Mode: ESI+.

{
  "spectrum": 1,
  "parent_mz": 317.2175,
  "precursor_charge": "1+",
  "msms": {"70.0654": [163, "C4H8N+"], "72.0810": [159, "C4H10N+"], "84.0808": [318, "C5H10N+"], "86.0964": [474, "C5H12N+"], "116.0705": [284, "C5H10NO2+"], "123.0438": [55, "C7H7O2+ loss of C7H22N4O2"], "129.1021": [260, "C6H13N2O+ loss of C8H16N2O3"], "130.0861": [368, "C6H12NO2+ loss of C8H17N3O2"], "132.1018": [86, "C6H14NO2+ loss of C8H15N3O2"], "133.0606": [72, "C4H9N2O3+ loss of C10H20N2O"], "136.0756": [288, "C8H10NO+ loss of C6H19N3O3"], "137.0456": [999, "C5H5N4O+ loss of C9H24O3"], "143.1178": [514, "C7H15N2O+ loss of C7H14N2O3"], "147.1126": [396, "C6H15N2O2+ loss of C8H14N2O2"], "148.0602": [59, "C5H10NO4+ loss of C9H19N3"], "157.1334": [84, "C8H17N2O+ loss of C6H12N2O3"], "158.0923": [131, "C6H12N3O2+ loss of C8H17NO2"], "165.0545": [330, "C9H9O3+ loss of C5H20N4O"], "171.1126": [124, "C8H15N2O2+ loss of C6H14N2O2"], "182.0810": 409, "204.1341": [97, "C8H18N3O3+ loss of C6H11NO"], "317.2180": [301, "C14H29N4O4+ (precursor)"]}
}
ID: Likely formula C14H28N4O4 ([M+H]+, ion C14H29N4O4+). Likely class: Polypeptides. It comes off at 0.4 min.
Candidates for C14H28N4O4 [M+H]+, with the chance of each: glycylisoleucyllysine, CCC(C)C(NC(=O)CN)C(=O)NC(CCCCN)C(=O)O (6%); leucylglycyllysine, CC(C)CC(N)C(=O)NCC(=O)NC(CCCCN)C(=O)O (3%); isoleucylglycyllysine, CCC(C)C(N)C(=O)NCC(=O)NC(CCCCN)C(=O)O (3%); none of these (88%)

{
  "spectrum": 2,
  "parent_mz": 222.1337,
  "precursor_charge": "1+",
  "msms": {"55.0547": [130, "C4H7+ loss of C5H13NO5"], "70.0654": [135, "C4H8N+ loss of C5H12O5"], "74.0602": [295, "C3H8NO+ loss of C6H12O4"], "84.0808": [241, "C5H10N+ loss of C4H10O5"], "86.0965": [267, "C5H12N+ loss of C4H8O5"], "90.0549": [120, "C3H8NO2+ loss of C6H12O3"], "101.0596": [408, "C5H9O2+ loss of C4H11NO3"], "104.0528": 105, "104.0705": [123, "C4H10NO2+ loss of C5H10O3"], "126.0548": [110, "C6H8NO2+ loss of C3H12O3"], "126.0912": [89, "C7H12NO+ loss of C2H8O4"], "129.1021": 110, "130.0861": [176, "C6H12NO2+ loss of C3H8O3"], "136.0755": [141, "C8H10NO+ loss of CH10O4"], "154.0861": [328, "C8H12NO2+ loss of CH8O3"], "156.1019": [240, "C8H14NO2+ loss of CH6O3"], "168.1017": [266, "C9H14NO2+ loss of 3 H2O"], "174.1123": [296, "C8H16NO3+ loss of CH4O2"], "186.1122": [148, "C9H16NO3+ loss of 2 H2O"], "190.1072": [458, "C8H16NO4+ loss of CH4O"], "204.1229": [999, "C9H18NO4+ loss of H2O"], "205.1263": 132}
}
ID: Ion formula probably C9H20NO5+. It comes off at 0.4 min.

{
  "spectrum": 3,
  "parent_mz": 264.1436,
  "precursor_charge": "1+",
  "msms": {"86.0965": [322, "C5H12N+ loss of C6H10O6"], "87.0315": 51, "88.0393": 72, "98.0964": [69, "C6H12N+ loss of C5H10O6"], "114.0549": 32, "122.0711": 69, "128.1069": [44, "C7H14NO+ loss of C4H8O5"], "131.0576": 149, "132.1018": [88, "C6H14NO2+ loss of C5H8O4"], "144.1017": [68, "C7H14NO2+ loss of C4H8O4"], "164.1069": [30, "C10H14NO+ loss of CH8O5"], "182.1174": [155, "C10H16NO2+ loss of CH6O4"], "200.1279": [999, "C10H18NO3+ loss of CH2O2 + H2O"], "201.1313": 122, "210.1122": [28, "C11H16NO3+ loss of 3 H2O"], "218.1386": [257, "C10H20NO4+ loss of CH2O2"], "219.1420": 31, "228.1229": [330, "C11H18NO4+ loss of 2 H2O"], "229.1262": 47, "246.1333": [738, "C11H20NO5+ loss of H2O"], "247.1365": 111, "264.1439": [42, "C11H22NO6+ (precursor)"]}
}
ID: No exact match. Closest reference: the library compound, CC(C)(C)C(N)C(=O)OCC(=O)C(O)C(O)C(O)CO ([M+H]+ 294.1547), shifted by -30.0106 (-CH2O). Ion C11H22NO6+, neutral C11H21NO6. The link is tentative. It comes off at 0.4 min.

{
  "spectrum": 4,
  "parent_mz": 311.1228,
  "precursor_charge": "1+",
  "msms": {"60.0449": [49, "C2H6NO+"], "70.0654": [968, "C4H8N+"], "71.0688": 48, "72.0811": [102, "C4H10N+"], "84.0445": [89, "C4H6NO+"], "84.0809": [217, "C5H10N+"], "86.0965": [239, "C5H12N+"], "98.0600": [199, "C5H8NO+"], "110.0712": 60, "116.0706": [273, "C5H10NO2+ loss of C9H9NO4"], "126.0549": [260, "C6H8NO2+ loss of C8H11NO4"], "129.1021": [81, "C6H13N2O+ loss of C8H6O5"], "130.0863": [79, "C6H12NO2+ loss of C8H7NO4"], "132.1018": [90, "C6H14NO2+ loss of C8H5NO4"], "136.0756": [339, "C8H10NO+ loss of C6H9NO5"], "150.0550": [84, "C8H8NO2+ loss of C6H11NO4"], "167.1180": [46, "C9H15N2O+ loss of C5H4O5"], "195.1126": [145, "C10H15N2O2+ loss of C4H4O4"], "213.1233": [999, "C10H17N2O3+ loss of C4H2O3"], "214.1266": 139, "292.1287": 45, "311.1235": [127, "C14H19N2O6+ (precursor)"]}
}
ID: Likely formula C14H18N2O6 ([M+H]+, ion C14H19N2O6+). It comes off at 0.4 min.
Candidates for C14H18N2O6 [M+H]+, with the chance of each: tyrosylglutamic acid, NC(Cc1ccc(O)cc1)C(=O)NC(CCC(=O)O)C(=O)O (49%); none of these (51%)

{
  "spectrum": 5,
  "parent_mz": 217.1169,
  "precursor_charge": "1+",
  "msms": {"56.0499": [50, "C3H6N+ loss of C6H11NO4"], "70.0654": [607, "C4H8N+ loss of C5H9NO4"], "72.0810": [181, "C4H10N+ loss of C5H7NO4"], "73.0843": 70, "74.0603": [381, "C3H8NO+ loss of C6H9NO3"], "84.0444": [71, "C4H6NO+ loss of C5H11NO3"], "84.0808": [162, "C5H10N+ loss of C4H7NO4"], "86.0965": [77, "C5H12N+ loss of C4H5NO4"], "100.0755": [41, "C5H10NO+ loss of C4H7NO3"], "114.0547": [41, "C5H8NO2+ loss of C4H9NO2"], "116.0705": [999, "C5H10NO2+ loss of C4H7NO2"], "117.0739": 55, "126.0912": 34, "128.0704": 37, "129.1021": [80, "C6H13N2O+ loss of C3H4O3"], "130.0862": [69, "C6H12NO2+ loss of C3H5NO2"], "147.1127": [49, "C6H15N2O2+ loss of C3H2O2"], "154.0862": [107, "C8H12NO2+ loss of CH5NO2"], "158.0811": [46, "C7H12NO3+ loss of C2H5NO"], "172.0966": [144, "C8H14NO3+ loss of CH3NO"], "199.1072": [67, "C9H15N2O3+ loss of H2O"], "217.1169": [221, "C9H17N2O4+ (precursor)"]}
}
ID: Likely formula C9H16N2O4 ([M+H]+, ion C9H17N2O4+). It comes off at 0.3 min.
Candidates for C9H16N2O4 [M+H]+, with the chance of each: H-thr-pro-oh, CC(O)C(N)C(=O)N1CCCC1C(=O)O (46%); none of these (54%)

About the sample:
Species: Mus musculus
Mass spectrometer: Q Exactive
Study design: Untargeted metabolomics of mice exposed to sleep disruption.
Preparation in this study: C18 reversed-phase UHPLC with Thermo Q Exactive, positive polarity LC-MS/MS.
Treatment: sleep disruption (group not specified)
Method: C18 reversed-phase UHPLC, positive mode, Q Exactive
Strain: C57BL/6N
Project: ONR MouseStudy
